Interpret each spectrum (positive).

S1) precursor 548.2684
* <p m="60.045" h="34"/> "C2H6NO+"
* <p m="70.065" h="100"/> "C4H8N+"
* <p m="72.081" h="48"/> "C4H10N+"
* <p m="84.044" h="33"/> "C4H6NO+"
* <p m="102.055" h="33"/> "C4H8NO2+"
* <p m="113.071" h="47"/> "C5H9N2O+"
* <p m="114.055" h="15"/> "C5H8NO2+"
* <p m="115.087" h="58"/> "C5H11N2O+"
* <p m="118.086" h="30"/> "C5H12NO2+"
* <p m="120.081" h="17"/> "C8H10N+"
* <p m="129.102" h="24"/> "C6H13N2O+"
* <p m="145.061" h="17"/> "C5H9N2O3+"
* <p m="175.108" h="21"/> "C7H15N2O3+"
* <p m="226.119" h="24"/> "C10H16N3O3+"
* <p m="252.097" h="19"/> "C11H14N3O4+"
* <p m="262.139" h="30"/> "C10H20N3O5+"
* <p m="269.124" h="31"/>
* <p m="287.135" h="30"/>
Annotation: Likely formula C21H37N7O10 ([M+H]+, ion C21H38N7O10+). Confidence 0.99. Retention time: 1.6 min.
Chance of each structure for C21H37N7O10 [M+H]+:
0.12 CC(C)C(NC(=O)CNC(=O)C(CO)NC(=O)C(CCCNC(N)=O)NC(=O)C(N)CCC(=O)O)C(=O)O (in silico)
0.88 not listed

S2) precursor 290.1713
* <p m="56.050" h="9"/> "C3H6N+"
* <p m="58.065" h="7"/> "C3H8N+"
* <p m="70.065" h="9"/> "C4H8N+"
* <p m="72.081" h="32"/> "C4H10N+"
* <p m="74.060" h="81"/> "C3H8NO+"
* <p m="83.060" h="9"/> "C4H7N2+"
* <p m="84.045" h="11"/> "C4H6NO+"
* <p m="86.096" h="19"/> "C5H12N+"
* <p m="100.076" h="31"/> "C5H10NO+"
* <p m="101.071" h="21"/> "C4H9N2O+"
* <p m="110.060" h="8"/> "C6H8NO+"
* <p m="118.086" h="28"/> "C5H12NO2+"
* <p m="127.087" h="11"/> "C6H11N2O+"
* <p m="145.097" h="83"/> "C6H13N2O2+"
* <p m="173.092" h="100"/> "C7H13N2O3+"
* <p m="189.124" h="10"/> "C8H17N2O3+"
* <p m="219.133" h="13"/> "C9H19N2O4+ (C3H5NO lost)"
* <p m="272.160" h="12"/> "C12H22N3O4+ (H2O lost)"
Annotation: Likely formula C12H23N3O5 ([M+H]+, ion C12H24N3O5+). Confidence 0.96. Retention time: 1.6 min.
Chance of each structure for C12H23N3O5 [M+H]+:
0.30 Thr-Ala-Val, CC(NC(=O)C(N)C(C)O)C(=O)NC(C(=O)O)C(C)C
0.08 Val-Ala-Thr, CC(NC(=O)C(N)C(C)C)C(=O)NC(C(=O)O)C(C)O
0.62 not listed

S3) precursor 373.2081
* <p m="70.065" h="100"/> "C4H8N+"
* <p m="72.081" h="11"/> "C4H10N+"
* <p m="74.060" h="5"/> "C3H8NO+"
* <p m="84.081" h="7"/> "C5H10N+"
* <p m="86.096" h="7"/> "C5H12N+"
* <p m="86.115" h="4"/>
* <p m="127.087" h="11"/> "C6H11N2O+"
* <p m="131.081" h="5"/> "C5H11N2O2+"
* <p m="155.081" h="21"/> "C7H11N2O2+"
* <p m="201.124" h="8"/> "C9H17N2O3+"
* <p m="219.134" h="7"/> "C9H19N2O4+"
* <p m="256.129" h="12"/> "C11H18N3O4+"
* <p m="258.146" h="5"/>
* <p m="260.007" h="4"/>
* <p m="355.198" h="14"/> "C16H27N4O5+ (H2O lost)"
* <p m="373.207" h="15"/> "C16H29N4O6+ (precursor)"
Annotation: Likely formula C16H28N4O6 ([M+H]+, ion C16H29N4O6+). Confidence 0.97. Retention time: 2.0 min.
Chance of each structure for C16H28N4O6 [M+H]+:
0.22 CC(C)C(NC(=O)C(NC(=O)CNC(=O)C1CCCN1)C(C)O)C(=O)O (in silico)
0.78 not listed

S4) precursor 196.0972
* <p m="91.054" h="26"/> "C7H7+ benzyl/tropylium"
* <p m="119.049" h="29"/> "C8H7O+ (C2H7NO2 lost)"
* <p m="136.076" h="100"/> "C8H10NO+ tyrosine immonium"
* <p m="137.060" h="49"/> "C8H9O2+ (C2H5NO lost)"
* <p m="147.044" h="11"/> "C9H7O2+ (CH7NO lost)"
* <p m="179.070" h="25"/> "C10H11O3+ (NH3 lost)"
* <p m="196.097" h="5"/> "C10H14NO3+ (precursor)"
Annotation: Neutral formula C10H13NO3 ([M+H]+); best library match Tyrosine methyl ester, SMILES COC(=O)C(N)Cc1ccc(O)cc1. Retention time: 2.1 min.

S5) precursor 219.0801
* <p m="58.065" h="23"/> "C3H8N+"
* <p m="58.995" h="7"/> "C2H3S+"
* <p m="60.045" h="13"/> "C2H6NO+"
* <p m="70.065" h="12"/> "C4H8N+"
* <p m="73.011" h="6"/> "C3H5S+"
* <p m="84.044" h="10"/> "C4H6NO+"
* <p m="86.096" h="9"/> "C5H12N+"
* <p m="86.990" h="4"/> "C3H3OS+"
* <p m="99.026" h="44"/> "C5H7S+"
* <p m="112.039" h="14"/> "C5H6NO2+"
* <p m="116.017" h="11"/> "C4H6NOS+"
* <p m="116.053" h="100"/> "C5H10NS+"
* <p m="116.071" h="31"/> "C5H10NO2+"
* <p m="132.102" h="7"/> "C6H14NO2+ (C2HNOS lost)"
* <p m="202.053" h="34"/> "C8H12NO3S+ (NH3 lost)"
* <p m="219.080" h="44"/> "C8H15N2O3S+ (precursor)"
Annotation: Likely formula C8H14N2O3S ([M+H]+, ion C8H15N2O3S+). Confidence 0.98. Retention time: 2.1 min.
Chance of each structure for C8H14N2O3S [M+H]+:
0.11 CC1(C)NC(C(=O)NCC(=O)O)CS1 (in silico)
0.05 C=CCSCC(N)C(=O)NCC(=O)O (in silico)
0.84 not listed

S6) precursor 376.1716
* <p m="57.070" h="7"/> "C4H9+"
* <p m="70.065" h="18"/> "C4H8N+"
* <p m="72.081" h="5"/> "C4H10N+"
* <p m="84.044" h="19"/> "C4H6NO+"
* <p m="86.096" h="79"/> "C5H12N+"
* <p m="88.039" h="9"/> "C3H6NO2+"
* <p m="100.039" h="10"/> "C4H6NO2+"
* <p m="102.055" h="9"/> "C4H8NO2+"
* <p m="130.050" h="7"/> "C5H8NO3+"
* <p m="141.102" h="12"/> "C7H13N2O+"
* <p m="148.061" h="43"/> "C5H10NO4+"
* <p m="156.102" h="15"/> "C8H14NO2+"
* <p m="183.113" h="9"/> "C9H15N2O2+"
* <p m="201.123" h="100"/> "C9H17N2O3+"
* <p m="229.118" h="32"/> "C10H17N2O4+"
* <p m="267.267" h="7"/>
* <p m="346.363" h="6"/>
* <p m="372.148" h="6"/>
Annotation: Likely formula C15H25N3O8 ([M+H]+, ion C15H26N3O8+). Confidence 0.97. Retention time: 2.2 min.
Chance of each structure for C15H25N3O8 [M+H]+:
0.07 Asp-Ile-Glu, CCC(C)C(NC(=O)C(N)CC(=O)O)C(=O)NC(CCC(=O)O)C(=O)O
0.05 Asp-Leu-Glu, CC(C)CC(NC(=O)C(N)CC(=O)O)C(=O)NC(CCC(=O)O)C(=O)O
0.88 not listed

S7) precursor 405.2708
* <p m="86.041" h="6"/>
* <p m="86.096" h="58"/> "C5H12N+"
* <p m="132.102" h="71"/> "C6H14NO2+"
* <p m="157.134" h="17"/> "C8H17N2O+"
* <p m="167.119" h="6"/>
* <p m="174.075" h="5"/>
* <p m="203.139" h="100"/> "C9H19N2O3+"
* <p m="229.149" h="5"/>
* <p m="297.796" h="6"/>
Annotation: The ion is C18H37N4O6+. Confidence 0.99. Retention time: 2.3 min.

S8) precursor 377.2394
* <p m="70.065" h="5"/> "C4H8N+"
* <p m="86.096" h="98"/> "C5H12N+"
* <p m="132.102" h="61"/> "C6H14NO2+"
* <p m="143.118" h="45"/> "C7H15N2O+"
* <p m="171.113" h="7"/> "C8H15N2O2+"
* <p m="189.124" h="100"/> "C8H17N2O3+"
Annotation: The ion is C16H33N4O6+. Confidence 0.98. Retention time: 2.4 min.

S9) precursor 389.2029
* <p m="70.065" h="14"/> "C4H8N+"
* <p m="72.081" h="87"/> "C4H10N+"
* <p m="84.044" h="96"/> "C4H6NO+"
* <p m="102.055" h="95"/> "C4H8NO2+"
* <p m="115.087" h="84"/> "C5H11N2O+"
* <p m="118.086" h="66"/> "C5H12NO2+"
* <p m="143.082" h="100"/> "C6H11N2O2+"
* <p m="143.118" h="8"/> "C7H15N2O+"
* <p m="155.081" h="23"/> "C7H11N2O2+"
* <p m="173.092" h="36"/> "C7H13N2O3+"
* <p m="183.077" h="11"/> "C8H11N2O3+"
* <p m="183.113" h="45"/> "C9H15N2O2+"
* <p m="189.123" h="36"/> "C8H17N2O3+"
* <p m="201.087" h="28"/> "C8H13N2O4+"
* <p m="226.118" h="9"/> "C10H16N3O3+"
* <p m="229.118" h="95"/> "C10H17N2O4+"
* <p m="247.128" h="30"/> "C10H19N2O5+"
* <p m="272.124" h="48"/> "C11H18N3O5+"
Annotation: Likely formula C16H28N4O7 ([M+H]+, ion C16H29N4O7+). Confidence 1.00. Retention time: 2.4 min.
Chance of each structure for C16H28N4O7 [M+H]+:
0.14 CC(N)C(=O)NC(C)C(=O)NC(CCC(=O)O)C(=O)NC(C(=O)O)C(C)C (in silico)
0.86 not listed

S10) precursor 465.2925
* <p m="56.050" h="11"/> "C3H6N+"
* <p m="57.034" h="5"/> "C3H5O+"
* <p m="74.060" h="100"/> "C3H8NO+"
* <p m="84.044" h="5"/> "C4H6NO+"
* <p m="84.899" h="4"/>
* <p m="86.096" h="13"/> "C5H12N+"
* <p m="94.896" h="4"/>
* <p m="101.071" h="6"/> "C4H9N2O+"
* <p m="132.102" h="14"/> "C6H14NO2+"
* <p m="182.174" h="5"/>
* <p m="187.144" h="11"/> "C9H19N2O2+"
* <p m="215.140" h="8"/> "C10H19N2O3+"
* <p m="233.149" h="100"/> "C10H21N2O4+"
* <p m="424.680" h="6"/>
Annotation: The ion is C20H41N4O8+. Confidence 0.99. Retention time: 2.4 min.

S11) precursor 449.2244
* <p m="69.070" h="12"/> "C5H9+"
* <p m="84.044" h="96"/> "C4H6NO+"
* <p m="84.081" h="6"/> "C5H10N+"
* <p m="86.096" h="15"/> "C5H12N+"
* <p m="87.055" h="14"/> "C3H7N2O+"
* <p m="98.024" h="5"/> "C4H4NO2+"
* <p m="110.024" h="13"/> "C5H4NO2+"
* <p m="113.107" h="11"/> "C6H13N2+"
* <p m="126.055" h="100"/> "C6H8NO2+"
* <p m="138.055" h="16"/> "C7H8NO2+"
* <p m="141.102" h="33"/> "C7H13N2O+"
* <p m="166.086" h="31"/> "C9H12NO2+"
* <p m="187.107" h="10"/> "C8H15N2O3+"
* <p m="200.139" h="7"/> "C9H18N3O2+"
* <p m="204.086" h="21"/> "C8H14NO5+"
* <p m="212.091" h="23"/>
* <p m="229.118" h="25"/> "C10H17N2O4+"
* <p m="246.144" h="48"/> "C10H20N3O4+"
Annotation: Likely formula C18H32N4O9 ([M+H]+, ion C18H33N4O9+). Confidence 0.98. Retention time: 2.4 min.
Chance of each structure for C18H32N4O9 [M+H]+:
0.09 CCC(C)C(NC(=O)C(N)CC(=O)NC1OC(CO)C(O)C(O)C1NC(C)=O)C(=O)O (in silico)
0.03 CC(=O)NC1C(NC(=O)CC(N)C(=O)NC(CC(C)C)C(=O)O)OC(CO)C(O)C1O (in silico)
0.88 not listed

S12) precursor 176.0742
* <p m="53.039" h="5"/>
* <p m="55.055" h="20"/> "C4H7+"
* <p m="58.995" h="24"/> "C2H3S+"
* <p m="72.081" h="59"/>
* <p m="74.006" h="7"/> "C2H4NS+"
* <p m="76.022" h="5"/>
* <p m="86.990" h="18"/> "C3H3OS+ (C4H11NO lost)"
* <p m="87.026" h="100"/> "C4H7S+ (C3H7NO2 lost)"
* <p m="105.000" h="6"/>
* <p m="113.042" h="5"/> "C6H9S+ (CH5NO2 lost)"
* <p m="120.011" h="4"/> "C3H6NO2S+ (C4H8 lost)"
* <p m="130.069" h="13"/> "C6H12NS+ (CH2O2 lost)"
* <p m="159.047" h="46"/> "C7H11O2S+ (NH3 lost)"
* <p m="176.073" h="20"/> "C7H14NO2S+ (precursor)"
Annotation: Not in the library, but it fragments like S-allyl-L-cysteine (C=CCSCC(N)C(=O)O) offset by +14.0157 = +CH2. (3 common, 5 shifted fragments) Formula C7H13NO2S, [M+H]+. Treat the relationship as a lead only. Retention time: 2.5 min.

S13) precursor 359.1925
* <p m="57.070" h="5"/> "C4H9+"
* <p m="60.044" h="8"/> "C2H6NO+"
* <p m="70.065" h="100"/> "C4H8N+"
* <p m="71.085" h="5"/> "C5H11+"
* <p m="72.081" h="5"/> "C4H10N+"
* <p m="84.081" h="5"/> "C5H10N+"
* <p m="129.102" h="4"/> "C6H13N2O+"
* <p m="201.123" h="36"/> "C9H17N2O3+"
* <p m="215.140" h="25"/> "C10H19N2O3+"
Annotation: Likely formula C15H26N4O6 ([M+H]+, ion C15H27N4O6+). Confidence 0.97. Retention time: 2.5 min.

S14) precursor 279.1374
* <p m="56.050" h="10"/> "C3H6N+"
* <p m="57.070" h="5"/> "C4H9+"
* <p m="70.065" h="28"/> "C4H8N+"
* <p m="74.060" h="13"/> "C3H8NO+"
* <p m="84.044" h="6"/> "C4H6NO+"
* <p m="84.081" h="14"/> "C5H10N+"
* <p m="86.096" h="8"/> "C5H12N+"
* <p m="113.107" h="5"/> "C6H13N2+"
* <p m="141.102" h="9"/> "C7H13N2O+"
* <p m="149.023" h="100"/> "C8H5O3+"
* <p m="169.134" h="7"/> "C9H17N2O+"
* <p m="215.139" h="15"/> "C10H19N2O3+ (CH4OS lost)"
* <p m="233.131" h="4"/> "C10H21N2O2S+ (CH2O2 lost)"
* <p m="279.137" h="8"/> "C11H23N2O4S+ (precursor)"
Annotation: Likely formula C11H22N2O4S ([M+H]+, ion C11H23N2O4S+). Class: Carboxylic acids and derivatives. Confidence 0.96. Retention time: 2.6 min.
Chance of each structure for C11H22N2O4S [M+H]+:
0.06 CCC(C)C(NC(=O)C(N)CCS(C)=O)C(=O)O (in silico)
0.05 CC(C)CC(NC(=O)C(N)CCS(C)=O)C(=O)O (in silico)
0.03 Ile-Met(O), CCC(C)C(N)C(=O)NC(CC[S+](C)[O-])C(=O)O
0.86 not listed

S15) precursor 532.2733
* <p m="70.065" h="34"/> "C4H8N+"
* <p m="84.044" h="26"/> "C4H6NO+"
* <p m="84.081" h="36"/> "C5H10N+"
* <p m="86.096" h="100"/> "C5H12N+"
* <p m="87.055" h="21"/> "C3H7N2O+"
* <p m="102.055" h="47"/> "C4H8NO2+"
* <p m="113.071" h="20"/> "C5H9N2O+"
* <p m="115.086" h="18"/> "C5H11N2O+"
* <p m="159.077" h="25"/> "C6H11N2O3+"
* <p m="176.103" h="18"/> "C6H14N3O3+"
* <p m="199.072" h="22"/> "C8H11N2O4+"
* <p m="216.098" h="29"/> "C8H14N3O4+"
* <p m="244.093" h="44"/> "C9H14N3O5+"
* <p m="272.160" h="20"/> "C12H22N3O4+"
* <p m="289.187" h="37"/> "C12H25N4O4+"
* <p m="357.177" h="46"/> "C15H25N4O6+"
* <p m="489.263" h="23"/>
* <p m="532.268" h="27"/> "C21H38N7O9+ (precursor)"
Annotation: Likely formula C21H37N7O9 ([M+H]+, ion C21H38N7O9+). Class: Polypeptides. Confidence 0.99. Retention time: 2.6 min.

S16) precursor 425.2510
* <p m="72.081" h="9"/> "C4H10N+"
* <p m="83.060" h="7"/> "C4H7N2+"
* <p m="93.045" h="5"/> "C5H5N2+"
* <p m="95.061" h="6"/> "C5H7N2+"
* <p m="110.071" h="100"/> "C5H8N3+"
* <p m="136.087" h="16"/> "C7H10N3+"
* <p m="181.108" h="23"/> "C8H13N4O+"
* <p m="209.104" h="39"/> "C9H13N4O2+"
* <p m="290.162" h="6"/> "C14H20N5O2+"
* <p m="308.172" h="10"/> "C14H22N5O3+"
* <p m="425.251" h="23"/> "C19H33N6O5+ (precursor)"
Annotation: Likely formula C19H32N6O5 ([M+H]+, ion C19H33N6O5+). Confidence 0.98. Retention time: 2.7 min.
Chance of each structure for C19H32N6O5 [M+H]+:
0.21 CC(NC(=O)C(N)Cc1cnc[nH]1)C(=O)NC(C(=O)NC(C(=O)O)C(C)C)C(C)C (in silico)
0.79 not listed

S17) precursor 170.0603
* <p m="78.930" h="2"/>
* <p m="92.050" h="4"/>
* <p m="93.057" h="7"/>
* <p m="115.054" h="29"/> "C9H7+ (C2HNO lost)"
* <p m="142.065" h="19"/> "C10H8N+ (CO lost)"
* <p m="170.060" h="100"/> "C11H8NO+ (precursor)"
Annotation: The ion is C11H8NO+. Confidence 1.00. Retention time: 2.7 min.

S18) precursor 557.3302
* <p m="70.065" h="100"/> "C4H8N+"
* <p m="84.081" h="11"/> "C5H10N+"
* <p m="86.096" h="15"/> "C5H12N+"
* <p m="129.102" h="10"/> "C6H13N2O+"
* <p m="130.086" h="9"/> "C6H12NO2+"
* <p m="147.113" h="8"/> "C6H15N2O2+"
* <p m="199.108" h="30"/> "C9H15N2O3+"
* <p m="218.150" h="8"/> "C9H20N3O3+"
* <p m="227.103" h="28"/> "C10H15N2O4+"
* <p m="340.186" h="7"/>
* <p m="557.329" h="60"/> "C25H45N6O8+ (precursor)"
Annotation: Likely formula C25H44N6O8 ([M+H]+, ion C25H45N6O8+). Class: Polypeptides. Confidence 1.00. Retention time: 2.7 min.

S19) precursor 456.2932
* <p m="70.065" h="100"/> "C4H8N+"
* <p m="72.081" h="12"/> "C4H10N+"
* <p m="84.081" h="11"/> "C5H10N+"
* <p m="86.096" h="14"/> "C5H12N+"
* <p m="112.087" h="19"/> "C5H10N3+"
* <p m="115.087" h="4"/> "C5H11N2O+"
* <p m="127.087" h="4"/> "C6H11N2O+"
* <p m="129.102" h="7"/> "C6H13N2O+"
* <p m="130.086" h="4"/> "C6H12NO2+"
* <p m="147.113" h="7"/> "C6H15N2O2+"
* <p m="157.109" h="10"/> "C6H13N4O+"
* <p m="183.149" h="7"/> "C10H19N2O+"
* <p m="187.108" h="13"/> "C8H15N2O3+"
* <p m="225.171" h="18"/> "C11H21N4O+"
* <p m="242.197" h="8"/> "C11H24N5O+"
* <p m="244.165" h="18"/> "C11H22N3O3+"
* <p m="456.292" h="62"/> "C20H38N7O5+ (precursor)"
Annotation: The ion is C20H38N7O5+. Confidence 0.95. Retention time: 2.9 min.

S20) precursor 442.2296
* <p m="70.065" h="100"/> "C4H8N+"
* <p m="84.081" h="5"/> "C5H10N+"
* <p m="110.071" h="6"/> "C5H8N3+"
* <p m="116.071" h="30"/> "C5H10NO2+"
* <p m="129.102" h="4"/> "C6H13N2O+"
* <p m="131.081" h="9"/> "C5H11N2O2+"
* <p m="141.102" h="27"/> "C7H13N2O+"
* <p m="169.097" h="31"/> "C8H13N2O2+"
* <p m="187.108" h="7"/> "C8H15N2O3+"
* <p m="256.129" h="7"/> "C11H18N3O4+"
* <p m="284.160" h="31"/> "C13H22N3O4+"
* <p m="327.165" h="12"/> "C14H23N4O5+"
Annotation: Likely formula C19H31N5O7 ([M+H]+, ion C19H32N5O7+). Class: Polypeptides. Confidence 0.99. Retention time: 3.0 min.
Chance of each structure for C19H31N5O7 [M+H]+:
0.18 CC(NC(=O)C1CCCN1C(=O)C(C)NC(=O)C(N)CO)C(=O)N1CCCC1C(=O)O (in silico)
0.82 not listed

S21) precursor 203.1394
* <p m="55.055" h="5"/> "C4H7+"
* <p m="72.081" h="100"/> "C4H10N+"
* <p m="86.096" h="13"/> "C5H12N+"
* <p m="132.102" h="85"/> "C6H14NO2+ (C3H5NO lost)"
* <p m="143.118" h="18"/> "C7H15N2O+ (C2H4O2 lost)"
* <p m="203.140" h="6"/> "C9H19N2O3+ (precursor)"
Annotation: The ion is C9H19N2O3+. Class: Carboxylic acids and derivatives. Confidence 1.00. Retention time: 3.0 min.

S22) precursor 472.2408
* <p m="70.065" h="100"/> "C4H8N+"
* <p m="84.044" h="6"/> "C4H6NO+"
* <p m="84.081" h="13"/> "C5H10N+"
* <p m="86.096" h="13"/> "C5H12N+"
* <p m="129.102" h="12"/> "C6H13N2O+"
* <p m="130.050" h="16"/> "C5H8NO3+"
* <p m="147.076" h="27"/> "C5H11N2O3+"
* <p m="201.123" h="9"/> "C9H17N2O3+"
* <p m="244.129" h="85"/> "C10H18N3O4+"
Annotation: The ion is C20H34N5O8+. Confidence 0.95. Retention time: 3.1 min.

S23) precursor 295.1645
* <p m="84.044" h="59"/> "C4H6NO+"
* <p m="86.096" h="20"/> "C5H12N+"
* <p m="102.055" h="10"/> "C4H8NO2+"
* <p m="120.081" h="100"/> "C8H10N+"
* <p m="166.086" h="46"/> "C9H12NO2+"
* <p m="186.091" h="5"/> "C12H12NO+"
* <p m="231.113" h="32"/> "C13H15N2O2+ (C2H8O2 lost)"
* <p m="277.118" h="41"/>
Annotation: Likely formula C15H22N2O4 ([M+H]+, ion C15H23N2O4+). Class: Carboxylic acids and derivatives. Confidence 0.97. Retention time: 3.1 min.

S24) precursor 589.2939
* <p m="70.065" h="100"/> "C4H8N+"
* <p m="72.081" h="11"/> "C4H10N+"
* <p m="84.044" h="27"/> "C4H6NO+"
* <p m="84.081" h="16"/> "C5H10N+"
* <p m="86.096" h="45"/> "C5H12N+"
* <p m="87.055" h="12"/> "C3H7N2O+"
* <p m="102.055" h="15"/> "C4H8NO2+"
* <p m="110.071" h="8"/> "C5H8N3+"
* <p m="113.071" h="21"/> "C5H9N2O+"
* <p m="114.055" h="12"/> "C5H8NO2+"
* <p m="115.087" h="31"/> "C5H11N2O+"
* <p m="129.102" h="15"/> "C6H13N2O+"
* <p m="226.120" h="10"/> "C10H16N3O3+"
* <p m="269.124" h="11"/>
* <p m="287.134" h="9"/>
* <p m="303.165" h="14"/> "C12H23N4O5+"
* <p m="554.255" h="8"/> "C23H36N7O9+ (H2O + NH3 lost)"
* <p m="572.267" h="9"/> "C23H38N7O10+ (NH3 lost)"
Annotation: Likely formula C23H40N8O10 ([M+H]+, ion C23H41N8O10+). Confidence 0.98. Retention time: 3.2 min.

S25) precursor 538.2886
* <p m="56.050" h="5"/> "C3H6N+"
* <p m="70.065" h="12"/> "C4H8N+"
* <p m="84.045" h="5"/> "C4H6NO+"
* <p m="84.081" h="100"/> "C5H10N+"
* <p m="86.096" h="17"/> "C5H12N+"
* <p m="101.107" h="4"/> "C5H13N2+"
* <p m="110.071" h="4"/> "C5H8N3+"
* <p m="129.102" h="22"/> "C6H13N2O+"
* <p m="244.129" h="5"/> "C10H18N3O4+"
* <p m="538.287" h="39"/> "C25H40N5O8+ (precursor)"
Annotation: Likely formula C25H39N5O8 ([M+H]+, ion C25H40N5O8+). Confidence 1.00. Retention time: 3.2 min.
Chance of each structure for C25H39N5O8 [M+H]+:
0.17 CC(C)CC(NC(=O)C(CC(=O)O)NC(=O)C(N)CCCCN)C(=O)NC(Cc1ccc(O)cc1)C(=O)O (in silico)
0.04 CCC(C)C(NC(=O)C(CC(=O)O)NC(=O)C(N)CCCCN)C(=O)NC(Cc1ccc(O)cc1)C(=O)O (in silico)
0.79 not listed

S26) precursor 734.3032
* <p m="70.065" h="73"/> "C4H8N+"
* <p m="84.044" h="5"/> "C4H6NO+"
* <p m="84.081" h="78"/> "C5H10N+"
* <p m="88.039" h="8"/> "C3H6NO2+"
* <p m="129.102" h="100"/> "C6H13N2O+"
* <p m="209.092" h="6"/> "C10H13N2O3+"
* <p m="213.087" h="6"/> "C9H13N2O4+"
* <p m="226.119" h="18"/> "C10H16N3O3+"
* <p m="244.129" h="10"/> "C10H18N3O4+"
* <p m="355.161" h="5"/>
* <p m="362.136" h="6"/>
* <p m="373.172" h="4"/>
* <p m="734.301" h="46"/> "C29H48N7O13S+ (precursor)"
Annotation: Likely formula C29H47N7O13S ([M+H]+, ion C29H48N7O13S+). Confidence 0.91. Retention time: 3.3 min.
Chance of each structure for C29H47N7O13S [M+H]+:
0.10 CSCCC(NC(=O)C(CC(=O)O)NC(=O)C1CCCN1C(=O)C(CCC(=O)O)NC(=O)C(CCCCN)NC(=O)C(N)CC(=O)O)C(=O)O (in silico)
0.04 CSCCC(NC(=O)C(CC(=O)O)NC(=O)C1CCCN1C(=O)C(CCC(=O)O)NC(=O)C(CC(=O)O)NC(=O)C(N)CCCCN)C(=O)O (in silico)
0.86 not listed

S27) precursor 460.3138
* <p m="60.045" h="8"/> "C2H6NO+"
* <p m="69.070" h="5"/> "C5H9+"
* <p m="70.065" h="11"/> "C4H8N+"
* <p m="72.081" h="11"/> "C4H10N+"
* <p m="84.045" h="7"/> "C4H6NO+"
* <p m="84.081" h="32"/> "C5H10N+"
* <p m="86.096" h="100"/> "C5H12N+"
* <p m="87.055" h="10"/> "C3H7N2O+"
* <p m="116.071" h="6"/> "C5H10NO2+"
* <p m="128.107" h="4"/> "C7H14NO+"
* <p m="129.102" h="18"/> "C6H13N2O+"
* <p m="130.086" h="16"/> "C6H12NO2+"
* <p m="147.113" h="24"/> "C6H15N2O2+"
* <p m="173.128" h="42"/> "C8H17N2O2+"
* <p m="201.123" h="11"/> "C9H17N2O3+"
* <p m="260.197" h="12"/> "C12H26N3O3+"
* <p m="460.313" h="82"/> "C21H42N5O6+ (precursor)"
Annotation: Likely formula C21H41N5O6 ([M+H]+, ion C21H42N5O6+). Confidence 0.98. Retention time: 3.3 min.

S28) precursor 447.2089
* <p m="70.065" h="47"/> "C4H8N+"
* <p m="72.081" h="41"/> "C4H10N+"
* <p m="84.044" h="88"/> "C4H6NO+"
* <p m="84.081" h="17"/> "C5H10N+"
* <p m="86.096" h="100"/> "C5H12N+"
* <p m="88.039" h="26"/> "C3H6NO2+"
* <p m="102.055" h="59"/> "C4H8NO2+"
* <p m="129.102" h="16"/> "C6H13N2O+"
* <p m="132.102" h="46"/> "C6H14NO2+"
* <p m="141.066" h="18"/> "C6H9N2O2+"
* <p m="181.060" h="27"/> "C8H9N2O3+"
* <p m="187.071" h="16"/> "C7H11N2O4+"
* <p m="189.123" h="12"/> "C8H17N2O3+"
* <p m="203.139" h="37"/> "C9H19N2O3+"
* <p m="217.082" h="58"/> "C8H13N2O5+"
* <p m="243.134" h="16"/> "C11H19N2O4+"
* <p m="245.077" h="68"/> "C9H13N2O6+"
* <p m="316.113" h="34"/> "C12H18N3O7+"
Annotation: Likely formula C18H30N4O9 ([M+H]+, ion C18H31N4O9+). Confidence 1.00. Retention time: 3.3 min.

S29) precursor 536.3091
* <p m="56.050" h="4"/> "C3H6N+"
* <p m="70.065" h="28"/> "C4H8N+"
* <p m="84.044" h="9"/> "C4H6NO+"
* <p m="84.081" h="84"/> "C5H10N+"
* <p m="86.096" h="50"/> "C5H12N+"
* <p m="102.055" h="6"/> "C4H8NO2+"
* <p m="110.071" h="5"/> "C5H8N3+"
* <p m="120.081" h="7"/> "C8H10N+"
* <p m="129.102" h="100"/> "C6H13N2O+"
* <p m="215.139" h="5"/> "C10H19N2O3+"
* <p m="240.134" h="10"/> "C11H18N3O3+"
* <p m="243.134" h="4"/> "C11H19N2O4+"
* <p m="294.181" h="25"/> "C15H24N3O3+"
* <p m="536.309" h="33"/> "C26H42N5O7+ (precursor)"
Annotation: Likely formula C26H41N5O7 ([M+H]+, ion C26H42N5O7+). Confidence 0.97. Retention time: 3.4 min.
Chance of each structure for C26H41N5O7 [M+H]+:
0.20 CCC(C)C(N)C(=O)NC(CCC(=O)O)C(=O)NC(CCCCN)C(=O)NC(Cc1ccccc1)C(=O)O (in silico)
0.80 not listed

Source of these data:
Organism: Homo sapiens
Instrument: Q Exactive
Clinical group: cystic fibrosis
Treatment: before Trikafta
Project: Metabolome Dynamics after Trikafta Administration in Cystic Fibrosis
Tags: Cystic fibrosis, TRIKAFTA
